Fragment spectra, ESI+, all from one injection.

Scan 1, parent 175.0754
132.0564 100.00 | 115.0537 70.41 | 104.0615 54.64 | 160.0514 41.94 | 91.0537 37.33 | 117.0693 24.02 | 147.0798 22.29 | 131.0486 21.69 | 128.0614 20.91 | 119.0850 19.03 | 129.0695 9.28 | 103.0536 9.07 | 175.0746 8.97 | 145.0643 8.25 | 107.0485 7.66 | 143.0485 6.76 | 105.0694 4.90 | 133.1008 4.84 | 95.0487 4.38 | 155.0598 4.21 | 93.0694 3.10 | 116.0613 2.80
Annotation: Composition C11H11O2+; not identified further. Observed at 9.5 min.

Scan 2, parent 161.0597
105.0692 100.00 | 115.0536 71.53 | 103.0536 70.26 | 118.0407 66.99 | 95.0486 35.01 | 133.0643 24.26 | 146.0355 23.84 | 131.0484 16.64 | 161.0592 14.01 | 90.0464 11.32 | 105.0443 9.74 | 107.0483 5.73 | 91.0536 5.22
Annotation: Composition C10H9O2+; not identified further. Observed at 9.5 min.

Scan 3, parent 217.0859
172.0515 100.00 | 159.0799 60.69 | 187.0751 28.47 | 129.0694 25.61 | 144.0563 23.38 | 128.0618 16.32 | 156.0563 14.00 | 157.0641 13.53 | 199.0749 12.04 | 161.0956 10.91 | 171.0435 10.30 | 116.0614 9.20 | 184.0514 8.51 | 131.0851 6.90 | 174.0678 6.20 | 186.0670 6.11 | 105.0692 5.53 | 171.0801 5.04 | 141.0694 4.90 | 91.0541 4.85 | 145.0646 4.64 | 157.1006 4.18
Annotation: Peaks explained: 199.0749 C13H11O2+, 187.0751 C12H11O2+, 161.0956 C11H13O+, 159.0799 C11H11O+, 157.0641 C11H9O+, 129.0694 C10H9+. Composition C13H13O3+; not identified further. May be an in-source fragment. Observed at 9.5 min.

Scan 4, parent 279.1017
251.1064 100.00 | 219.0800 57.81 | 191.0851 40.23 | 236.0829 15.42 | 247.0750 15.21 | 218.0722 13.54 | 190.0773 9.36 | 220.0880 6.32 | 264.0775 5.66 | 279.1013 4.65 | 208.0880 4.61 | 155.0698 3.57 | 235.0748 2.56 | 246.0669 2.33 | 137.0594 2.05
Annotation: Composition C18H15O3+; not identified further. Observed at 9.5 min.

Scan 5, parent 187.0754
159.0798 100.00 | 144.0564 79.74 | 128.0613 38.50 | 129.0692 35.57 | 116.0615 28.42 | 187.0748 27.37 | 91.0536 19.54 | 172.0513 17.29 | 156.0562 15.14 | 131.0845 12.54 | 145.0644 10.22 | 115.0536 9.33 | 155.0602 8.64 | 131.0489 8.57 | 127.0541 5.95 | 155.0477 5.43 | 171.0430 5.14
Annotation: Composition C12H11O2+; not identified further. Observed at 9.5 min.

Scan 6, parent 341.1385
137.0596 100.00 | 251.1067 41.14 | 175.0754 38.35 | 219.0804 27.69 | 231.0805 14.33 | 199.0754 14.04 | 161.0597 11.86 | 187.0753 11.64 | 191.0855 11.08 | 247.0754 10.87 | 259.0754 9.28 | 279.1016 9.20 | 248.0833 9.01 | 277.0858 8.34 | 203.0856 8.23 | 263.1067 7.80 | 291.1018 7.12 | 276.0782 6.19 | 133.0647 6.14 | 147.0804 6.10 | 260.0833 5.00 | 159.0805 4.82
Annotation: Composition C20H21O5+; not identified further. Observed at 9.5 min.
Possible structures for C20H22O6 [M+H-H2O]+ (probability): Dehydrodiconiferyl alcohol, COc1cc(C2Oc3c(OC)cc(C=CCO)cc3C2CO)ccc1O 0.10; COc1cc(C2Oc3cc(C=CCO)cc(OC)c3C2CO)ccc1O 0.03; not listed 0.87

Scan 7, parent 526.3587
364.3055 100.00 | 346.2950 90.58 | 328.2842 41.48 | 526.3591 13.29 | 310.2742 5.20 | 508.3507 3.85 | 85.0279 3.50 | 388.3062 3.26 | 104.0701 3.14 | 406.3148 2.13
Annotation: Peaks explained: 364.3055 C19H42NO5+, 328.2842 C19H38NO3+. Ion C25H52NO10+, likely [M+H]+ of C25H51NO10; structure open. Likely class: Fatty Acyls. Observed at 9.6 min.

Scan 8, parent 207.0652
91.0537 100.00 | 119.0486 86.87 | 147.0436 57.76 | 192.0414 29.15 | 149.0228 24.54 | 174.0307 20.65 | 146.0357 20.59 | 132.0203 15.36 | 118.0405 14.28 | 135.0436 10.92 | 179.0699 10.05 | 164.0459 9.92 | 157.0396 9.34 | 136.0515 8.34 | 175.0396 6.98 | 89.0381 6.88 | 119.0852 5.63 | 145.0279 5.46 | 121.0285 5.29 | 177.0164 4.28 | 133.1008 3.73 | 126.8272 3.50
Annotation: Fragments: 179.0699 C10H11O3+, 149.0228 C8H5O3+, 147.0436 C9H7O2+, 135.0436 C8H7O2+, 119.0486 C8H7O+, 91.0537 C7H7+. Composition C11H11O4+; not identified further. Likely class: Cinnamic acids and derivatives. Observed at 9.6 min.

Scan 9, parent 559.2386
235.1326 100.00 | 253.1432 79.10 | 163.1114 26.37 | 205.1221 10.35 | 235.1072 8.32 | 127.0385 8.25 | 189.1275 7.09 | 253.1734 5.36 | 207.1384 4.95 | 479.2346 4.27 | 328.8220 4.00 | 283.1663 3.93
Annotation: Composition C26H39O13+; not identified further. Observed at 9.7 min.

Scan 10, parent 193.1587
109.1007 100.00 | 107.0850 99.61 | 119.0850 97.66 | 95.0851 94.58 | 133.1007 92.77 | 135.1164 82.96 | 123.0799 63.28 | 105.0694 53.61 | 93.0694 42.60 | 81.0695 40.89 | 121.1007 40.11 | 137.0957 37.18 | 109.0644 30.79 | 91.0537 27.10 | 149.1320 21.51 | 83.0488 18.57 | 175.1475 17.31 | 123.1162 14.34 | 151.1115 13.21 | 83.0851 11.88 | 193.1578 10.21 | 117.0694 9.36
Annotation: Composition C13H21O+; not identified further. Observed at 9.7 min.

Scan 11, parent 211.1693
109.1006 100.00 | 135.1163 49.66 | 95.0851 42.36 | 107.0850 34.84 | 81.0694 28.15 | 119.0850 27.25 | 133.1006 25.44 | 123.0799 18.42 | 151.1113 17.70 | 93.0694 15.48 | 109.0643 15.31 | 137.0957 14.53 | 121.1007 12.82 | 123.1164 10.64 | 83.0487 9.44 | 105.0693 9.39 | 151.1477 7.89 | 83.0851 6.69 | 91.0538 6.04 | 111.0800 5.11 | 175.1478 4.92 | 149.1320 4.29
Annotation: Assigned ions: 135.1163 C10H15+, 133.1006 C10H13+, 109.1006 C8H13+, 107.0850 C8H11+, 95.0851 C7H11+, 81.0694 C6H9+. Composition C13H23O2+; not identified further. Observed at 9.7 min.

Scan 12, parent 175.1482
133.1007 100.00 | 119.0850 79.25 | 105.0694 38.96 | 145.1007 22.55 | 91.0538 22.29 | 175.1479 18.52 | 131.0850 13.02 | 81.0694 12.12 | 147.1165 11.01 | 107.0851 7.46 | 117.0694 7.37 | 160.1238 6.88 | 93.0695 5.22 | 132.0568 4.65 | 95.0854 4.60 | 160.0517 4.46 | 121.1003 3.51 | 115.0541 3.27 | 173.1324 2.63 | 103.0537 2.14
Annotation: Composition C13H19+; not identified further. Observed at 9.7 min.

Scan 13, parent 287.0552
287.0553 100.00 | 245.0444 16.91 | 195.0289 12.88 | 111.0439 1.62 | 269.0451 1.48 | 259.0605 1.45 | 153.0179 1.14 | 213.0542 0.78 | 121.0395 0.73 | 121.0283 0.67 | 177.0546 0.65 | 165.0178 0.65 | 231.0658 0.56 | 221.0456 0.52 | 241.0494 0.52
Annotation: Main product ions: 245.0444 C13H9O5+, 195.0289 C9H7O5+. Composition C15H11O6+; not identified further. Likely class: Coumarins and derivatives. Observed at 9.7 min.

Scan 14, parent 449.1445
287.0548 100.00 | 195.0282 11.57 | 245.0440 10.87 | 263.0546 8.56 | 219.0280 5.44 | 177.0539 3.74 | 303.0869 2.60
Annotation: Fragments: 287.0548 C15H11O6+, 245.0440 C13H9O5+, 195.0282 C9H7O5+. Composition C22H25O10+; not identified further. Observed at 9.8 min.

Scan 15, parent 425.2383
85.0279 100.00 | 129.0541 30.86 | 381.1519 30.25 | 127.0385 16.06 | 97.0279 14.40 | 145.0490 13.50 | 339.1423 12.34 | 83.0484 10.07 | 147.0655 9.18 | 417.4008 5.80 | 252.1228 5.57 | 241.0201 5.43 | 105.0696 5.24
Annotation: Fragment formulas: 145.0490 C6H9O4+, 129.0541 C6H9O3+, 127.0385 C6H7O3+, 97.0279 C5H5O2+, 85.0279 C4H5O2+, 83.0484 C5H7O+. Ion C19H37O10+, likely [M+H]+ of C19H36O10; structure open. Likely class: Fatty Acyls. Observed at 9.8 min.

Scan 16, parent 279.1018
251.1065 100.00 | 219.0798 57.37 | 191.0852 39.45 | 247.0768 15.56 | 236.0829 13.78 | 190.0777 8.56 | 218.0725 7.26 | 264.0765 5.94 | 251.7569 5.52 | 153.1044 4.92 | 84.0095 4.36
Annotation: Assigned ions: 251.1065 C17H15O2+, 219.0798 C16H11O+. Composition C18H15O3+; not identified further. Observed at 9.9 min.

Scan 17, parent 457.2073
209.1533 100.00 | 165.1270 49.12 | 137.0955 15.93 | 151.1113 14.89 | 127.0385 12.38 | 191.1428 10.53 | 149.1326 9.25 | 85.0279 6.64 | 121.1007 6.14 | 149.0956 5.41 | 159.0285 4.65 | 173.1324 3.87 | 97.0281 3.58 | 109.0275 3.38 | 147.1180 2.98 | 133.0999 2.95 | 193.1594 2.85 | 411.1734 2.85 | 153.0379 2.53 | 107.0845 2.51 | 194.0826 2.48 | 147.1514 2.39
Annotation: Assigned ions: 209.1533 C13H21O2+, 191.1428 C13H19O+, 165.1270 C11H17O+, 151.1113 C10H15O+, 137.0955 C9H13O+, 127.0385 C6H7O3+. Composition C22H33O10+; not identified further. Likely class: Fatty Acyls. Observed at 9.9 min.

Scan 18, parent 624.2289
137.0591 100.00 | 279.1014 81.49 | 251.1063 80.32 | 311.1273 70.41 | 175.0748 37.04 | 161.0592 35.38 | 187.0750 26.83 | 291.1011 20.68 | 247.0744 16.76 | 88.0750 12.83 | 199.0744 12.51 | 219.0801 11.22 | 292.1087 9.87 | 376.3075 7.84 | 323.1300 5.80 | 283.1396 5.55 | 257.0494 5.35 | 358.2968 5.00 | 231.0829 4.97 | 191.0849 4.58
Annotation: Ion C29H38NO14+, likely [M+NH4]+ of C29H34O14; structure open. Likely class: 2-arylbenzofuran flavonoids. Observed at 10.0 min.
Possible structures for C29H34O14 [M+NH4]+ (probability): COc1cc(C2Oc3c(OC)cc(C=CCOC4OC(COC(=O)CC(=O)O)C(O)C(O)C4O)cc3C2CO)ccc1O (in silico) 0.10; not listed 0.90

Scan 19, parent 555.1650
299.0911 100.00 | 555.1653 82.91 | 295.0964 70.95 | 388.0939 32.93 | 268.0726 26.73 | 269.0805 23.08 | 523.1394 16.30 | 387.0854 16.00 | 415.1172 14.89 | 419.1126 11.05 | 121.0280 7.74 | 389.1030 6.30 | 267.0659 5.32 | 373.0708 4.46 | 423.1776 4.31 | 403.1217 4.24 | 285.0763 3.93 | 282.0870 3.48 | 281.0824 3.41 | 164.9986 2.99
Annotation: No annotation. Observed at 10.0 min.

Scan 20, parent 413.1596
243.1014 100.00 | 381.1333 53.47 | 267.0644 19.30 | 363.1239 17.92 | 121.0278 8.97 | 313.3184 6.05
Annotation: No confident match or formula. Observed at 10.1 min.

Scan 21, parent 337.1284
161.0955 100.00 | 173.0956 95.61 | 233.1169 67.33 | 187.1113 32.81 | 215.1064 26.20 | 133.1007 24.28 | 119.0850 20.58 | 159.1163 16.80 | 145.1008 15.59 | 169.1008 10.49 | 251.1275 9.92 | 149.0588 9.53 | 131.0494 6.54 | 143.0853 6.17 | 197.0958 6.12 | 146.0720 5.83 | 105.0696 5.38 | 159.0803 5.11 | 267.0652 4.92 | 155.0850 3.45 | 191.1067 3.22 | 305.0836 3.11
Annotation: Ion C17H21O7+, likely [M+H]+ of C17H20O7; structure open. Observed at 10.2 min.

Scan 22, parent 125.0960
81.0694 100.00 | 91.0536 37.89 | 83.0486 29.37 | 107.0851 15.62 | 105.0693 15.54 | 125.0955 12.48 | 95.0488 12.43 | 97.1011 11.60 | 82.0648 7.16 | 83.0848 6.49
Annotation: Fragments: 107.0851 C8H11+, 91.0536 C7H7+, 83.0486 C5H7O+, 81.0694 C6H9+. Ion C8H13O+, likely [M+H]+ of C8H12O; structure open. Observed at 10.3 min.
Possible structures for C8H12O [M+H]+ (probability): 3,4-dimethyl-2-methylidenecyclopentan-1-one, C=C1C(=O)CC(C)C1C 0.06; 4,4-dimethyl-2-methylidenecyclopentan-1-one, C=C1CC(C)(C)CC1=O 0.04; not listed 0.90

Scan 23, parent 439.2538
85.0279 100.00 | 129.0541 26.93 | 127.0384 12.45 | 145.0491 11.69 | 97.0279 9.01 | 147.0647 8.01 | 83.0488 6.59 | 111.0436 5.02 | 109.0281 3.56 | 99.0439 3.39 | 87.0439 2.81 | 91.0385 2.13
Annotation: Ion C20H39O10+, likely [M+H]+ of C20H38O10; structure open. Likely class: Fatty Acyls. Observed at 10.3 min.
Possible structures for C20H38O10 [M+H]+ (probability): CCCCCCCCOC1OC(CO)C(O)C(O)C1OC1OC(C)C(O)C(O)C1O 0.11; CCCCCCCCOC1OC(CO)C(OC2OC(C)C(O)C(O)C2O)C(O)C1O 0.04; CCCCCCCCOC1OC(COC2OC(C)C(O)C(O)C2O)C(O)C(O)C1O 0.04; CCCCCCCCOC1OC(CO)C(O)C(OC2OC(C)C(O)C(O)C2O)C1O 0.03; not listed 0.78

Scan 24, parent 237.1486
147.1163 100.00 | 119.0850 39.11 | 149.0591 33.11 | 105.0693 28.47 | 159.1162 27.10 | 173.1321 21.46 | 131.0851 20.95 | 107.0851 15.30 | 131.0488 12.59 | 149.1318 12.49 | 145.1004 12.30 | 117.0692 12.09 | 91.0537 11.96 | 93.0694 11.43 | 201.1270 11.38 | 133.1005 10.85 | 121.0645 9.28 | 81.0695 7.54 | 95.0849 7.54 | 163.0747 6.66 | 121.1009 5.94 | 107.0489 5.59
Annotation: Ion C14H21O3+, likely [M+H]+ of C14H20O3; structure open. Observed at 10.5 min.

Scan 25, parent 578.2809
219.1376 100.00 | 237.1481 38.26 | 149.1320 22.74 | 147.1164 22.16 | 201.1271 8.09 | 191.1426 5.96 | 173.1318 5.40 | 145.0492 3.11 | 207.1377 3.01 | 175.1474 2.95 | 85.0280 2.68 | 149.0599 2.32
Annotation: Main product ions: 237.1481 C14H21O3+, 219.1376 C14H19O2+. Ion C26H44NO13+, likely [M+NH4]+ of C26H40O13; structure open. Observed at 10.5 min.

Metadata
Organism or sample type: Sorghum bicolor
Mass spectrometer: Orbitrap Fusion
Study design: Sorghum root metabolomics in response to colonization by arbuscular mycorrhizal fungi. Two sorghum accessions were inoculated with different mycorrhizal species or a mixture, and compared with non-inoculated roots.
Strain: accession PI56
Material: root
Method: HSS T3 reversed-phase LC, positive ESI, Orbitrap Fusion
Dataset: Sorghum Root Metabolomics
